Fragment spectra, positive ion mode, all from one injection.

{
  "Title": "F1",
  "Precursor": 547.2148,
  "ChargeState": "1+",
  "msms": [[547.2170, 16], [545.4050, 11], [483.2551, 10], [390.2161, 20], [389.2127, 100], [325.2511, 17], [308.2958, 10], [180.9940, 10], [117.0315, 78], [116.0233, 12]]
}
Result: Likely formula C27H40O6S2 ([M+Na]+, ion C27H40NaO6S2+). Eluted at 1826 s.
Annotated peaks: 547.2170 C27H40NaO6S2+ precursor; 483.2551 C27H40NaO4S+ loss of O2S; 325.2511 C21H34NaO+; 180.9940 C6H6NaO3S+; 117.0315 C6H6NaO+; 116.0233 C6H5NaO+•
Candidates for C27H40O6S2 [M+Na]+, with the chance of each: diphenyl pentadecane-1,1-disulfonate, CCCCCCCCCCCCCCC(S(=O)(=O)Oc1ccccc1)S(=O)(=O)Oc1ccccc1 (0.49); something else (0.51)

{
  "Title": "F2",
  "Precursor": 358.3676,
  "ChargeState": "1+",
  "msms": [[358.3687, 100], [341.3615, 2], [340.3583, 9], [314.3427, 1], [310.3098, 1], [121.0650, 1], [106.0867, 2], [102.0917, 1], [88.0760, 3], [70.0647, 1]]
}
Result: Ion formula C22H48NO2+; adduct and structure open. Eluted at 1362 s.
Annotated peaks: 358.3687 C22H48NO2+ precursor; 340.3583 C22H46NO+ loss of H2O; 314.3427 C20H44NO+ loss of C2H4O; 310.3098 C20H40NO+ loss of C2H8O

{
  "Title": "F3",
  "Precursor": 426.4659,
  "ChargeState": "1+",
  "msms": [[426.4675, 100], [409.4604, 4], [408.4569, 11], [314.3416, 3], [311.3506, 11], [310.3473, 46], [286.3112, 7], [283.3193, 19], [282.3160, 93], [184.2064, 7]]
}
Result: Ion formula C28H60NO+; adduct and structure open. Eluted at 1671 s.
Annotated peaks: 426.4675 C28H60NO+ precursor; 408.4569 C28H58N+ loss of H2O; 310.3473 C21H44N+; 286.3112 C18H40NO+; 282.3160 C19H40N+; 184.2064 C12H26N+
Candidates for C28H59NO [M+H]+, with the chance of each: CCCCCCCCCC[N+]([O-])(CCCCCCCC)CCCCCCCCCC (in silico) (0.21); something else (0.79)

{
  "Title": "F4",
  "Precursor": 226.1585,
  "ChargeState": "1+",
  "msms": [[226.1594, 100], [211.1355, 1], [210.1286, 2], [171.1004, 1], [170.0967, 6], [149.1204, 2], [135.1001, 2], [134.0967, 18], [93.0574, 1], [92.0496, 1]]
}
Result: Ion formula C16H20N+; adduct and structure open. Eluted at 1583 s.
Annotated peaks: 226.1594 C16H20N+ precursor; 210.1286 C15H16N+ loss of CH4; 170.0967 C12H12N+ loss of C4H8; 149.1204 C10H15N+•; 134.0967 C9H12N+ loss of C7H8; 92.0496 C6H6N+

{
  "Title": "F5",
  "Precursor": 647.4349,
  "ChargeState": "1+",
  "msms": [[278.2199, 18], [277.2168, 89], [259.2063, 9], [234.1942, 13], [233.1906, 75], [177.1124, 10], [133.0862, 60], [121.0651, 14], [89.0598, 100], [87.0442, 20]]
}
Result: Ion formula C34H63O11+; adduct and structure open. Eluted at 1407 s.
Annotated peaks: 277.2168 C18H29O2+; 259.2063 C18H27O+; 233.1906 C16H25O+; 177.1124 C8H17O4+; 133.0862 C6H13O3+; 121.0651 C8H9O+; 89.0598 C4H9O2+; 87.0442 C4H7O2+

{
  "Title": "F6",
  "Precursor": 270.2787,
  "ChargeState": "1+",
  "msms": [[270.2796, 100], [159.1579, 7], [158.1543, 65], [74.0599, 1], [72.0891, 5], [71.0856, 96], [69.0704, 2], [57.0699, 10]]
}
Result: Likely formula C17H35NO ([M+H]+, ion C17H36NO+). Eluted at 1808 s.
Annotated peaks: 270.2796 C17H36NO+ precursor; 158.1543 C9H20NO+; 71.0856 C5H11+; 57.0699 C4H9+
Candidates for C17H35NO [M+H]+, with the chance of each: N,N-bis(2-ethylhexyl)formamide, CCCCC(CC)CN(C=O)CC(CC)CCCC (0.17); N,N-dioctylformamide, CCCCCCCCN(C=O)CCCCCCCC (0.06); N-octylnonanamide, CCCCCCCCNC(=O)CCCCCCCC (0.04); something else (0.73)

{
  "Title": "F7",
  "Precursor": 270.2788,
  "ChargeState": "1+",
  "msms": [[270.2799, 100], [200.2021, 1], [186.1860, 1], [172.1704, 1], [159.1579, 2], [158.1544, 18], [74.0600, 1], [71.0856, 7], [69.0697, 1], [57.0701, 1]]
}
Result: Likely formula C17H35NO ([M+H]+, ion C17H36NO+). Eluted at 1902 s.
Annotated peaks: 270.2799 C17H36NO+ precursor; 200.2021 C12H26NO+ loss of C5H10; 158.1544 C9H20NO+; 74.0600 C3H8NO+; 71.0856 C5H11+; 69.0697 C5H9+; 57.0701 C4H9+
Candidates for C17H35NO [M+H]+, with the chance of each: N,N-bis(2-ethylhexyl)formamide, CCCCC(CC)CN(C=O)CC(CC)CCCC (0.14); N,N-dioctylformamide, CCCCCCCCN(C=O)CCCCCCCC (0.06); N-octylnonanamide, CCCCCCCCNC(=O)CCCCCCCC (0.04); something else (0.76)

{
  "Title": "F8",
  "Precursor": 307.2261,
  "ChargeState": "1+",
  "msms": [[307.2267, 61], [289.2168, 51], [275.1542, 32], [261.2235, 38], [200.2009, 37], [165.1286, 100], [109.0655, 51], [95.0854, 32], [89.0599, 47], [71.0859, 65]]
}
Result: Ion formula C19H31O3+; adduct and structure open. Eluted at 1369 s.
Annotated peaks: 307.2267 C19H31O3+ precursor; 289.2168 C19H29O2+ loss of H2O; 165.1286 C11H17O+; 109.0655 C7H9O+; 95.0854 C7H11+; 71.0859 C5H11+
Candidates for C19H30O3 [M+H]+, with the chance of each: Oxandrolone, CC12COC(=O)CC1CCC1C2CCC2(C)C1CCC2(C)O (0.34); something else (0.66)

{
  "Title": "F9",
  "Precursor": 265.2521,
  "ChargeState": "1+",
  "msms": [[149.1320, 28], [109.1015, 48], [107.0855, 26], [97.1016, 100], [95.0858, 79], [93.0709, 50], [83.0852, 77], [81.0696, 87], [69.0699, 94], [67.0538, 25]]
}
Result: Ion formula C18H33O+; adduct and structure open. Class: Fatty Acyls. Eluted at 1830 s.
Annotated peaks: 149.1320 C11H17+; 109.1015 C8H13+; 107.0855 C8H11+; 97.1016 C7H13+; 95.0858 C7H11+; 93.0709 C7H9+; 83.0852 C6H11+; 81.0696 C6H9+; 69.0699 C5H9+; 67.0538 C5H7+

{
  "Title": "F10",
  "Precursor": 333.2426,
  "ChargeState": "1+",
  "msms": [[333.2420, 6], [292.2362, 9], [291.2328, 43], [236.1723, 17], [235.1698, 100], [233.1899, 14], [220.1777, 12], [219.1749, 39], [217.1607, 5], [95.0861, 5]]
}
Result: Ion formula C21H33O3+; adduct and structure open. Eluted at 1871 s.
Annotated peaks: 333.2420 C21H33O3+ precursor; 291.2328 C19H31O2+ loss of C2H2O; 235.1698 C15H23O2+ loss of C6H10O; 233.1899 C16H25O+; 219.1749 C15H23O+; 95.0861 C7H11+

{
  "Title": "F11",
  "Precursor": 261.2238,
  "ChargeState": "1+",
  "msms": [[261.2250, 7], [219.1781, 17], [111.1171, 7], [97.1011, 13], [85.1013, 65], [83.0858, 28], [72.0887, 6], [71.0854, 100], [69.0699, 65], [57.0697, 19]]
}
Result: Likely formula C15H32OS ([M+H]+, ion C15H33OS+). Eluted at 1661 s.
Annotated peaks: 261.2250 C15H33OS+ precursor; 219.1781 C12H27OS+ loss of C3H6; 111.1171 C8H15+; 97.1011 C7H13+; 85.1013 C6H13+; 83.0858 C6H11+; 71.0854 C5H11+; 69.0699 C5H9+; 57.0697 C4H9+
Candidates for C15H32OS [M+H]+, with the chance of each: 1-propylsulfinyldodecane, CCCCCCCCCCCCS(=O)CCC (0.21); something else (0.79)

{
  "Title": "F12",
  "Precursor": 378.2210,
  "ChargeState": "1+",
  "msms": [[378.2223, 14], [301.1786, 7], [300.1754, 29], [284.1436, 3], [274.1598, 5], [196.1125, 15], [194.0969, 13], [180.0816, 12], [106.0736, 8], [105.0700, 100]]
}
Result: Likely formula C28H27N ([M+H]+, ion C28H28N+). Class: Benzene and substituted derivatives. Eluted at 1810 s.
Annotated peaks: 378.2223 C28H28N+ precursor; 300.1754 C22H22N+ loss of C6H6; 274.1598 C20H20N+; 196.1125 C14H14N+; 194.0969 C14H12N+; 180.0816 C13H10N+; 105.0700 C8H9+
Candidates for C28H27N [M+H]+, with the chance of each: 4-(1-phenylethyl)-N-[4-(1-phenylethyl)phenyl]aniline, CC(c1ccccc1)c1ccc(Nc2ccc(C(C)c3ccccc3)cc2)cc1 (0.30); 2-(1-phenylethyl)-N-[2-(1-phenylethyl)phenyl]aniline, CC(c1ccccc1)c1ccccc1Nc1ccccc1C(C)c1ccccc1 (0.11); 3-(1-phenylethyl)-N-[3-(1-phenylethyl)phenyl]aniline, CC(c1ccccc1)c1cccc(Nc2cccc(C(C)c3ccccc3)c2)c1 (0.06); something else (0.53)

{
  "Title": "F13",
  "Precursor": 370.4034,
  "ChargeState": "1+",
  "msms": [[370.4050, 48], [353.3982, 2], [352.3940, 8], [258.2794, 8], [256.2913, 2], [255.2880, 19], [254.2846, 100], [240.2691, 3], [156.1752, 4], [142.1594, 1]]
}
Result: Likely formula C24H51NO ([M+H]+, ion C24H52NO+). Class: Organonitrogen compounds. Eluted at 1480 s.
Annotated peaks: 370.4050 C24H52NO+ precursor; 352.3940 C24H50N+ loss of H2O; 258.2794 C16H36NO+; 254.2846 C17H36N+; 156.1752 C10H22N+
Candidates for C24H51NO [M+H]+, with the chance of each: N,N-dioctyloctan-1-amine oxide, CCCCCCCC[N+]([O-])(CCCCCCCC)CCCCCCCC (in silico) (0.16); something else (0.84)

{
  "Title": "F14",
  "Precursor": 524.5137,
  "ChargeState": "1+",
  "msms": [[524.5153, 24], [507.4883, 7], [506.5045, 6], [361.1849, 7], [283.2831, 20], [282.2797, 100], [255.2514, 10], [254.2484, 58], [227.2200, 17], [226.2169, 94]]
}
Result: Ion formula C32H66N3O2+; adduct and structure open. Eluted at 1718 s.
Annotated peaks: 524.5153 C32H66N3O2+ precursor; 507.4883 C32H63N2O2+ loss of NH3; 506.5045 C32H64N3O+ loss of H2O; 282.2797 C18H36NO+; 254.2484 C16H32NO+; 226.2169 C14H28NO+

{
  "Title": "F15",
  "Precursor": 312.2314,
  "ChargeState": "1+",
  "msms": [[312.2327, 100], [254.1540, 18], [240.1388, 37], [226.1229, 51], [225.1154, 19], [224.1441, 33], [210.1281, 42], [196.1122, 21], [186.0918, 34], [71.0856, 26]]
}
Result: Likely formula C21H29NO ([M+H]+, ion C21H30NO+). Eluted at 1897 s.
Annotated peaks: 312.2327 C21H30NO+ precursor; 254.1540 C17H20NO+ loss of C4H10; 240.1388 C16H18NO+ loss of C5H12; 226.1229 C15H16NO+ loss of C6H14; 224.1441 C16H18N+ loss of C5H12O; 210.1281 C15H16N+; 196.1122 C14H14N+; 186.0918 C12H12NO+; 71.0856 C5H11+

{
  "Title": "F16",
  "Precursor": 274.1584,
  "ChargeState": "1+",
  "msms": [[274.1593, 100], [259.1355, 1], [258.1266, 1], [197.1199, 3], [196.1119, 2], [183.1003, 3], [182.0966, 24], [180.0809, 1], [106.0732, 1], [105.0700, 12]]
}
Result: Likely formula C20H19N ([M+H]+, ion C20H20N+). Class: Benzene and substituted derivatives. Eluted at 1597 s.
Annotated peaks: 274.1593 C20H20N+ precursor; 197.1199 C14H15N+•; 196.1119 C14H14N+ loss of C6H6; 182.0966 C13H12N+ loss of C7H8; 180.0809 C13H10N+ loss of C7H10; 105.0700 C8H9+

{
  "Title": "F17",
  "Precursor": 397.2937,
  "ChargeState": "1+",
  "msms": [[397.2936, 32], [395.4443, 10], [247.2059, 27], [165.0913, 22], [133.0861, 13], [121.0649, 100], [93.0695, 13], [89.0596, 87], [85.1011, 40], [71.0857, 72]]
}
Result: Likely formula C23H40O5 ([M+H]+, ion C23H41O5+). Eluted at 1563 s.
Annotated peaks: 397.2936 C23H41O5+ precursor; 247.2059 C17H27O+; 165.0913 C10H13O2+; 121.0649 C8H9O+; 93.0695 C7H9+; 85.1011 C6H13+; 71.0857 C5H11+
Candidates for C23H40O5 [M+H]+, with the chance of each: nonoxynol 4, CCCCCCCCCc1ccc(OCCOCCOCCOCCO)cc1 (0.49); CCCCCCC(C)(C)c1ccc(OCCOCCOCCOCCO)cc1 (0.05); something else (0.46)

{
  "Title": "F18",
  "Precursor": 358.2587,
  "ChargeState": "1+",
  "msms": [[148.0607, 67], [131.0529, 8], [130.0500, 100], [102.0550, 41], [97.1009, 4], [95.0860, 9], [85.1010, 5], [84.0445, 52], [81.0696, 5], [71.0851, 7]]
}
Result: Level 2: C19H35NO5 | [M+H]+ | CCCCCCCCCCCCCC(=O)NC(CCC(=O)O)C(=O)O Branching and double-bond position are not determined by this spectrum. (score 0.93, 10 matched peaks). Eluted at 1351 s.
Annotated peaks: 148.0607 C5H10NO4+; 130.0500 C5H8NO3+; 102.0550 C4H8NO2+; 97.1009 C7H13+; 95.0860 C7H11+; 85.1010 C6H13+; 84.0445 C4H6NO+; 81.0696 C6H9+

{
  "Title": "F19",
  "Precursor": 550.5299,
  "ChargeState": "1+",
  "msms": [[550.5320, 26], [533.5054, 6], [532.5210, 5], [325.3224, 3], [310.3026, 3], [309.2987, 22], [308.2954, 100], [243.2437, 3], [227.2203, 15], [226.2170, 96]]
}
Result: Best ion formula, uncertain: C34H68N3O2+. Eluted at 1746 s.
Annotated peaks: 550.5320 C34H68N3O2+ precursor; 533.5054 C34H65N2O2+ loss of NH3; 532.5210 C34H66N3O+ loss of H2O; 308.2954 C20H38NO+; 226.2170 C14H28NO+

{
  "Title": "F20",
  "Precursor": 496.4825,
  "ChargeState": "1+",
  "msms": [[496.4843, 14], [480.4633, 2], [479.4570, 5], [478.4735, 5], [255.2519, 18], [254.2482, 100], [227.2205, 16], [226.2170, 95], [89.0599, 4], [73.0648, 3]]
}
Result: Likely formula C30H61N3O2 ([M+H]+, ion C30H62N3O2+). Eluted at 1578 s.
Annotated peaks: 496.4843 C30H62N3O2+ precursor; 479.4570 C30H59N2O2+ loss of NH3; 478.4735 C30H60N3O+ loss of H2O; 254.2482 C16H32NO+; 226.2170 C14H28NO+
Candidates for C30H61N3O2 [M+H]+, with the chance of each: CCCCCCCCCCCCCC(=O)NCCNCCNC(=O)CCCCCCCCCCC (in silico) (0.22); something else (0.78)

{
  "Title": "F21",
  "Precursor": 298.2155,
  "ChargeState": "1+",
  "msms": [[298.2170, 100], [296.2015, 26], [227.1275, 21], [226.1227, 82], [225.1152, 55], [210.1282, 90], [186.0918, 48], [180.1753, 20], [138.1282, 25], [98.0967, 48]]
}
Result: Likely formula C20H27NO ([M+H]+, ion C20H28NO+). Eluted at 1822 s.
Annotated peaks: 298.2170 C20H28NO+ precursor; 226.1227 C15H16NO+ loss of C5H12; 210.1282 C15H16N+ loss of C5H12O; 186.0918 C12H12NO+; 180.1753 C12H22N+; 138.1282 C9H16N+; 98.0967 C6H12N+

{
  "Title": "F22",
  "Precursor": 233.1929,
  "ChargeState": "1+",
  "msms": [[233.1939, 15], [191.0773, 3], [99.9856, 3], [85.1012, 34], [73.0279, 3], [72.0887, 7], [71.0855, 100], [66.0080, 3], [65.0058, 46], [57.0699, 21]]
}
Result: Likely formula C13H28OS ([M+H]+, ion C13H29OS+). Eluted at 1557 s.
Annotated peaks: 233.1939 C13H29OS+ precursor; 85.1012 C6H13+; 71.0855 C5H11+; 65.0058 CH5OS+; 57.0699 C4H9+
Candidates for C13H28OS [M+H]+, with the chance of each: 1-methylsulfinyldodecane, CCCCCCCCCCCCS(C)=O (0.47); something else (0.53)

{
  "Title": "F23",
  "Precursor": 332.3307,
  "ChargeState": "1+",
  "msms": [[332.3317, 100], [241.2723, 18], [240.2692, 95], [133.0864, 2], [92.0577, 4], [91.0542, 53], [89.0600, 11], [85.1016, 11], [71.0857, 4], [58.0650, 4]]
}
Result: [M]+ of C23H42N: Benzyl-dimethyl-tetradecylammonium, CCCCCCCCCCCCCC[N+](C)(C)Cc1ccccc1, or an isomer much like it. Eluted at 1351 s.
Annotated peaks: 332.3317 C23H42N+ precursor; 240.2692 C16H34N+ loss of C7H8; 91.0542 C7H7+; 85.1016 C6H13+; 71.0857 C5H11+; 58.0650 C3H8N+
Candidates for C23H42N [M]+, with the chance of each: Benzyl-dimethyl-tetradecylammonium, CCCCCCCCCCCCCC[N+](C)(C)Cc1ccccc1 (0.92); something else (0.08)

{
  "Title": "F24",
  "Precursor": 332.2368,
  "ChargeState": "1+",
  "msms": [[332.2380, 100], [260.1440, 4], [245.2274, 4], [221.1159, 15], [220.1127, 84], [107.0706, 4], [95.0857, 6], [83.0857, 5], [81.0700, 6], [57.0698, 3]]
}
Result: Likely formula C24H29N ([M+H]+, ion C24H30N+). Eluted at 1918 s.
Annotated peaks: 332.2380 C24H30N+ precursor; 260.1440 C19H18N+ loss of C5H12; 220.1127 C16H14N+; 95.0857 C7H11+; 83.0857 C6H11+; 81.0700 C6H9+; 57.0698 C4H9+
Candidates for C24H29N [M+H]+, with the chance of each: N-[4-(2,4,4-trimethylpentan-2-yl)phenyl]naphthalen-1-amine, CC(C)(C)CC(C)(C)c1ccc(Nc2cccc3ccccc23)cc1 (0.18); something else (0.82)

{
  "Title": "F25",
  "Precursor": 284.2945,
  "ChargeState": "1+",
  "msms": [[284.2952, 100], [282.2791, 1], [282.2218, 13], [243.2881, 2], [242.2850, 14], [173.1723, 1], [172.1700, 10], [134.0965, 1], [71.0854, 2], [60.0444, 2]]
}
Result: Likely formula C18H37NO ([M+H]+, ion C18H38NO+). Eluted at 1935 s.
Annotated peaks: 284.2952 C18H38NO+ precursor; 242.2850 C16H36N+ loss of C2H2O; 172.1700 C10H22NO+; 71.0854 C5H11+; 60.0444 C2H6NO+
Candidates for C18H37NO [M+H]+, with the chance of each: N,N-dioctylacetamide, CCCCCCCCN(CCCCCCCC)C(C)=O (0.12); something else (0.88)

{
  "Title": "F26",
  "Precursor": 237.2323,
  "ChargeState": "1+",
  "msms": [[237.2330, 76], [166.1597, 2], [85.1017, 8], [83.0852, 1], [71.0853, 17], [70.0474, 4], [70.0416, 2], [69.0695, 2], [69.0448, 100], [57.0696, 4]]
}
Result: Likely formula C15H28N2 ([M+H]+, ion C15H29N2+). Eluted at 1783 s.
Annotated peaks: 237.2330 C15H29N2+ precursor; 85.1017 C6H13+; 71.0853 C5H11+; 69.0448 C3H5N2+
Candidates for C15H28N2 [M+H]+, with the chance of each: 1-dodecylimidazole, CCCCCCCCCCCCn1ccnc1 (0.48); something else (0.52)

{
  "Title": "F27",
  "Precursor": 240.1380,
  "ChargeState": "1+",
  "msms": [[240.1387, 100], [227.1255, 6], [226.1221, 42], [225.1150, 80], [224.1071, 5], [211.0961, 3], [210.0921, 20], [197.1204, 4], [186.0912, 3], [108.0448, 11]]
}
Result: Ion formula C16H18NO+; adduct and structure open. Eluted at 1801 s.
Annotated peaks: 240.1387 C16H18NO+ precursor; 226.1221 C15H16NO+ loss of CH2; 225.1150 C15H15NO+•; 224.1071 C15H14NO+ loss of CH4; 210.0921 C14H12NO+ loss of C2H6; 108.0448 C6H6NO+

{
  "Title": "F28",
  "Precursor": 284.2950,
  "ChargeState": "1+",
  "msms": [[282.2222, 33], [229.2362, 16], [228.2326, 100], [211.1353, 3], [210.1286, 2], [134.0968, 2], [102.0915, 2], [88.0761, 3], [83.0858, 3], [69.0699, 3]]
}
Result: Likely formula C18H37NO ([M+H]+, ion C18H38NO+). Eluted at 1852 s.
Annotated peaks: 228.2326 C14H30NO+ loss of C4H8

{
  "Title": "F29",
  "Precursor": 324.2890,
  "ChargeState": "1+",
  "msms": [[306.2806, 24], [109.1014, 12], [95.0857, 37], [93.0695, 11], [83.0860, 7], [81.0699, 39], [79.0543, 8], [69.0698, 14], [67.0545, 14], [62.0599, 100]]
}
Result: Fragments are those of a N-acylethanolamine. Mass fits NAE 18:2, C20H37NO2, as [M+H]+. The chain is known only by its carbons and double bonds. Eluted at 1575 s.
Annotated peaks: 306.2806 C20H36NO+ loss of H2O; 109.1014 C8H13+; 95.0857 C7H11+; 93.0695 C7H9+; 83.0860 C6H11+; 81.0699 C6H9+; 79.0543 C6H7+; 69.0698 C5H9+; 67.0545 C5H7+; 62.0599 C2H8NO+

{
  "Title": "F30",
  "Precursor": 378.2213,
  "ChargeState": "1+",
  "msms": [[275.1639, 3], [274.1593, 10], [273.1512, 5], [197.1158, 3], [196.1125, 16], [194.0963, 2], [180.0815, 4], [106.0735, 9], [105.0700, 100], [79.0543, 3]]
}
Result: Likely formula C28H27N ([M+H]+, ion C28H28N+). Eluted at 1838 s.
Annotated peaks: 274.1593 C20H20N+; 196.1125 C14H14N+; 105.0700 C8H9+
Candidates for C28H27N [M+H]+, with the chance of each: 4-(1-phenylethyl)-N-[4-(1-phenylethyl)phenyl]aniline, CC(c1ccccc1)c1ccc(Nc2ccc(C(C)c3ccccc3)cc2)cc1 (0.16); 2-(1-phenylethyl)-N-[2-(1-phenylethyl)phenyl]aniline, CC(c1ccccc1)c1ccccc1Nc1ccccc1C(C)c1ccccc1 (0.05); something else (0.79)

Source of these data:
Source: Pseudomonas fluorescens
Instrument: maXis
Preparation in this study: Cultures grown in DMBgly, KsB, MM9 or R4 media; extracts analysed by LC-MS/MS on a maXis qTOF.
Sample: strain: Pf0-1 LK194 Gac+; medium: DMBgly
Dataset: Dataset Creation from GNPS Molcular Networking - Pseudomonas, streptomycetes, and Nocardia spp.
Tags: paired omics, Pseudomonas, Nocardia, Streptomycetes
